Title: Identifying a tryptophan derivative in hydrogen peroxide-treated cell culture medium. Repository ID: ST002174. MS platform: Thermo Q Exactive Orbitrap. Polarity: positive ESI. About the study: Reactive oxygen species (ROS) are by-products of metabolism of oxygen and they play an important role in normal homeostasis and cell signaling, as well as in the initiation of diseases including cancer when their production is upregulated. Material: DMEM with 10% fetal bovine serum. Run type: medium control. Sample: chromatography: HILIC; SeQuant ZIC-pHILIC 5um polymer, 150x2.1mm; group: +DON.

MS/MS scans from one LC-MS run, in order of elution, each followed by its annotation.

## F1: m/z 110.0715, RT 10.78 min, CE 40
m/z 56.050:23.5 [C3H6N+ loss of C2H2N2] 81.045:7.6 [C4H5N2+ loss of CH3N] 82.940:5.7 83.061:68.4 [C4H7N2+ loss of HCN] 90.006:5.8 93.045:42.0 [C5H5N2+ loss of NH3] 110.072:100.0 [C5H8N3+ precursor].
Interpretation: The ion is C5H8N3+. Possibly formed in the source.

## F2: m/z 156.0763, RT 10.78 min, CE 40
m/z 56.050:3.2 [C3H6N+ loss of C3H4N2O2] 58.066:1.1 68.050:1.1 [C4H6N+ loss of C2H4N2O2] 81.045:1.8 [C4H5N2+ from *Cc1c[nH]cn1] 82.053:4.8 83.061:17.5 [C4H7N2+ from *Cc1c[nH]cn1] 93.045:10.5 [C5H5N2+ loss of CH5NO2] 95.061:6.6 [C5H7N2+ loss of CH3NO2] 110.072:100.0 [C5H8N3+ histidine immonium] 156.077:25.0 [C6H10N3O2+ precursor].
Interpretation: histidine, C6H9N3O2, [M+H]+, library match (level 2). SMILES NC(Cc1c[nH]cn1)C(=O)O. Compound class: Organic acids and derivatives / Carboxylic acids and derivatives.

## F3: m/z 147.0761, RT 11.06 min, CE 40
m/z 56.050:7.5 [C3H6N+ loss of C2H5NO3] 84.045:100.0 [C4H6NO+ loss of CH5NO2] 85.029:1.3 [C4H5O2+ loss of CH6N2O] 101.071:4.9 [C4H9N2O+ loss of CH2O2] 102.055:1.4 [C4H8NO2+ loss of CH3NO] 103.906:1.4 130.050:62.7 [C5H8NO3+ loss of NH3] 147.076:4.1 [C5H11N2O3+ precursor].
Interpretation: Level 2: Glutamine | C5H10N2O3 | [M+H]+ | N=C(O)CCC(N)C(=O)O. (Carboxylic acids and derivatives)

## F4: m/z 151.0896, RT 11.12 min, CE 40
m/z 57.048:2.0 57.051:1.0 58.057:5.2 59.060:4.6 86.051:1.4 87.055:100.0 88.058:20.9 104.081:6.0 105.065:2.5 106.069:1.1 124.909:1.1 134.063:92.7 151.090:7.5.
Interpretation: No confident match or formula.

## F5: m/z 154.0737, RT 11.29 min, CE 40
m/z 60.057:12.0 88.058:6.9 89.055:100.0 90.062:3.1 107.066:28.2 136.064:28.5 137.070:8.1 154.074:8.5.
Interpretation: No annotation.

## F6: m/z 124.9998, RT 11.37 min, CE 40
m/z 78.068:14.9 98.985:87.5 [H4O4P+ loss of C2H2] 125.000:100.0 [C2H6O4P+ precursor].
Interpretation: The ion is C2H6O4P+. Possibly formed in the source.

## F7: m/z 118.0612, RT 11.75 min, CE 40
m/z 72.056:97.2 73.040:46.0 [C2H5N2O+ loss of CH3NO] 76.040:100.0 [C2H6NO2+ loss of CH2N2] 101.035:64.4 [C3H5N2O2+ loss of NH3] 118.061:84.9 [C3H8N3O2+ precursor].
Interpretation: Ion C3H8N3O2+, likely [M+H]+ of C3H7N3O2; structure open. Likely class: Carboxylic acids and derivatives.

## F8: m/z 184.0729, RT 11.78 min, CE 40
m/z 59.936:3.6 60.082:7.2 [C3H10N+ loss of C2H5O4P] 71.074:11.7 86.097:51.8 [C5H12N+ loss of H3PO4] 98.985:17.4 [H4O4P+ loss of C5H11N] 114.942:4.2 125.000:27.1 [C2H6O4P+ loss of C3H9N] 141.956:4.0 157.082:3.5 184.073:100.0 [C5H15NO4P+ precursor].
Interpretation: The ion is C5H15NO4P+.

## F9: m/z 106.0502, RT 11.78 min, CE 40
m/z 60.045:100.0 [C2H6NO+ loss of CH2O2] 70.030:2.5 88.040:12.3 [C3H6NO2+ loss of H2O] 106.050:3.1 [C3H8NO3+ precursor].
Interpretation: Best structure, with high confidence: SERINE, NC(CO)C(=O)O (C3H7NO3, [M+H]+). Likely class: Carboxylic acids and derivatives.
Structure candidates for C3H7NO3 [M+H]+, most likely first: 0.92 SERINE, NC(CO)C(=O)O | 0.08 something else

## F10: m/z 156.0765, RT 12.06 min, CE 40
m/z 56.050:2.8 [C3H6N+ loss of C3H4N2O2] 58.066:5.6 68.050:1.3 [C4H6N+ loss of C2H4N2O2] 82.053:5.0 83.061:18.2 [C4H7N2+ from *Cc1c[nH]cn1] 90.052:1.2 93.045:8.6 [C5H5N2+ loss of CH5NO2] 95.061:5.9 [C5H7N2+ loss of CH3NO2] 110.072:100.0 [C5H8N3+ histidine immonium] 156.077:27.4 [C6H10N3O2+ precursor].
Interpretation: Putatively histidine (C6H9N3O2, [M+H]+): NC(Cc1c[nH]cn1)C(=O)O. (Organic acids and derivatives / Carboxylic acids and derivatives)

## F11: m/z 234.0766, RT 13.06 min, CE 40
m/z 103.052:22.9 107.106:19.3 115.124:18.5 133.846:22.9 144.993:59.7 [C3H6NaO3S+ loss of C4H11NO] 216.745:20.4 217.052:19.0 [C7H14NaO4S+ loss of NH3] 234.077:100.0 [C7H17NNaO4S+ precursor].
Interpretation: The ion is C7H17NNaO4S+. Another ion of the same compound would help confirm this.

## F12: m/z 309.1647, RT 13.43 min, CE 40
m/z 82.066:15.9 [C5H8N+] 84.081:100.0 [C5H10N+] 128.071:69.3 [C6H10NO2+ loss of C6H15NO5] 130.086:16.1 [C6H12NO2+ loss of C6H13NO5] 147.113:28.9 [C6H15N2O2+ loss of C6H10O5] 157.080:12.3 212.127:14.2 217.164:99.2 273.143:45.0 291.154:47.9 309.166:27.2 [C12H25N2O7+ precursor].
Interpretation: Ion C12H25N2O7+, likely [M+H]+ of C12H24N2O7; structure open.
Structure candidates for C12H24N2O7 [M+H]+, most likely first: 0.24 fructosyl-lysine, NC(CCCCNCC(=O)C(O)C(O)C(O)CO)C(=O)O | 0.04 NC(CCCCNC(C=O)C(O)C(O)C(O)CO)C(=O)O | 0.72 something else

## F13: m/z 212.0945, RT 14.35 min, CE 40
m/z 58.066:6.9 [C3H8N+ loss of C4H10O4S] 59.050:2.0 [C3H7O+ loss of C4H11NO3S] 72.081:5.7 [C4H10N+ loss of C3H8O4S] 90.091:4.6 [C4H12NO+ loss of C3H6O3S] 123.011:3.2 [C3H7O3S+ loss of C4H11NO] 157.080:1.9 186.934:1.9 212.095:100.0 [C7H18NO4S+ precursor].
Interpretation: The ion is C7H18NO4S+.

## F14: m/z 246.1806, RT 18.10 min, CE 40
m/z 58.066:22.6 [C3H8N+ loss of C8H16N2O3] 60.081:6.0 [C3H10N+ loss of C8H14N2O3] 100.076:30.8 [C5H10NO+ loss of C6H14N2O2] 117.102:7.4 [C5H13N2O+ loss of C6H11NO2] 157.077:5.6 246.181:100.0 [C11H24N3O3+ precursor].
Interpretation: The ion is C11H24N3O3+.
Structure candidates for C11H24N3O3 [M]+, most likely first: 0.48 C[N+](C)(C)CC(=O)NCCCCC(N)C(=O)O | 0.04 C[N+](C)(C)CC(=O)NC(CCCCN)C(=O)O (in silico) | 0.48 something else

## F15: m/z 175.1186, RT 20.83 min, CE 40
m/z 60.056:42.9 61.994:10.4 70.066:100.0 [C4H8N+ loss of C2H7N3O2] 99.121:8.1 116.071:29.5 [C5H10NO2+ from *CCCC(N)C(=O)O] 130.098:9.1 [C5H12N3O+ loss of CH3NO] 156.874:10.0 158.093:11.5 [C6H12N3O2+ loss of NH3] 175.118:63.7 [C6H15N4O2+ precursor].
Interpretation: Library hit: Arginine; C6H14N4O2; [M+H]+; C(N)(CCCNC(=N)N)C(=O)O. No standard was run, so an isomer is possible. Belongs to Organic acids and derivatives / Carboxylic acids and derivatives.
